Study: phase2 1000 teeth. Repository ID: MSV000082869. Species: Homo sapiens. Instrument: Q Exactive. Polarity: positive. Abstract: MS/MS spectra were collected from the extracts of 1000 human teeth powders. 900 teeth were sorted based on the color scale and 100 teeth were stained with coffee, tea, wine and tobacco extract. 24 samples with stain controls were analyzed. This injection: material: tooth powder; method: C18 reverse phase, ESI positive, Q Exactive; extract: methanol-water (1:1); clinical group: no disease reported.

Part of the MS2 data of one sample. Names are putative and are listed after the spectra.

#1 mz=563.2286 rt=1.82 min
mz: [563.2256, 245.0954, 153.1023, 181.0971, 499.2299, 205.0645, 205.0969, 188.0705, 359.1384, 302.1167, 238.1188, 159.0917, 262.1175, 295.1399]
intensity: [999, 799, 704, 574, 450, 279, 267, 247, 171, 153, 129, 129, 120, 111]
ion: ["precursor", null, "C8H13N2O+", "C9H13N2O2+", "C24H31N6O6+ (CH4OS lost)", null, "C11H13N2O2+", "C11H10NO2+", null, null, "C11H16N3O3+", "C10H11N2+", null, "C13H19N4O4+"]
#2 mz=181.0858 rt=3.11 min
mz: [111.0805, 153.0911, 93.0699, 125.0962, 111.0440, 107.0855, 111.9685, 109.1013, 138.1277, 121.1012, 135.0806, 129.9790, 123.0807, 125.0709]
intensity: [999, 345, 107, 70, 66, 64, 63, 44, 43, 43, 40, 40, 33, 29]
ion: ["C7H11O+ (C3H2O2 lost)", "C9H13O2+ (CO lost)", "C7H9+ (C3H4O3 lost)", "C8H13O+ (C2O2 lost)", "C6H7O2+ (C4H6O lost)", "C8H11+ (C2H2O3 lost)", null, "C8H13+ (C2O3 lost)", null, null, "C9H11O+ (CH2O2 lost)", null, null, null]
#3 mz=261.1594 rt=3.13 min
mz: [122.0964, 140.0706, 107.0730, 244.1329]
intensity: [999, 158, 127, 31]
ion: ["C8H12N+ (C7H9NO2 lost)", "C7H10NO2+ (C8H11N lost)", "C7H9N+•", null]
#4 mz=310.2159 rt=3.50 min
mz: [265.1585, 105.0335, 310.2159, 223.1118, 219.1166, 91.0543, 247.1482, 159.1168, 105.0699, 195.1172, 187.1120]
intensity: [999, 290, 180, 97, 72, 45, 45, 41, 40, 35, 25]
ion: ["C19H21O+ (C2H7N lost)", "C7H5O+", "precursor", "C16H15O+ (C5H13N lost)", null, "C7H7+", "C19H19+ (C2H9NO lost)", "C12H15+ (C9H13NO lost)", "C8H9+", "C15H15+ (C6H13NO lost)", "C13H15O+ (C8H13N lost)"]
#5 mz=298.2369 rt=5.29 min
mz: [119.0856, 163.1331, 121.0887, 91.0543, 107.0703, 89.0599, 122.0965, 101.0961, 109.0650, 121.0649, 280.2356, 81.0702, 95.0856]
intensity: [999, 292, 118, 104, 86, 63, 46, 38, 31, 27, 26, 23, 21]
ion: ["C9H11+ (C8H21NO3 lost)", "C8H19O3+ (C9H13N lost)", null, "C7H7+", "C4H11O3+ (C13H21N lost)", null, null, null, null, null, null, null, null]
#6 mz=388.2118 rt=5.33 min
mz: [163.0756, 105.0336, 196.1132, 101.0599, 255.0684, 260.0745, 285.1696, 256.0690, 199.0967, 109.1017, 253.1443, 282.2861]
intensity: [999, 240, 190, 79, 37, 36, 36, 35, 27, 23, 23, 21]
ion: ["C10H11O2+", "C7H5O+", "C14H14N+ (C8H16O5 lost)", "C5H9O2+", null, null, null, null, null, null, null, null]

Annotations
1 (563.2286): Ion C25H35N6O7S+, likely [M+H]+ of C25H34N6O7S; structure open.
Candidates for C25H34N6O7S [M+H]+, with the chance of each: CS(=O)CCC(NC(=O)C1CCCN1)C(=O)NCC(=O)NCC(=O)NC(Cc1c[nH]c2ccccc12)C(=O)O (in silico) 0.22; not listed 0.78
2 (181.0858): The ion is C10H13O3+. (p = 1.00)
3 (261.1594): Ion C15H21N2O2+, likely [M+H]+ of C15H20N2O2; structure open. (p = 0.86)
4 (310.2159): Methadone, C21H27NO, [M+H]+, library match (level 2). SMILES CCC(=O)C(CC(C)N(C)C)(c1ccccc1)c1ccccc1. Compound class: Benzene and substituted derivatives.
5 (298.2369): Ion C17H32NO3+, likely [M+NH4]+ of C17H28O3; structure open. Class: Benzene and substituted derivatives.
Candidates for C17H28O3 [M+NH4]+, with the chance of each: CCCCOCCOCCOC(C)(C)c1ccccc1 (in silico) 0.14; not listed 0.86
6 (388.2118): The ion is C22H30NO5+.
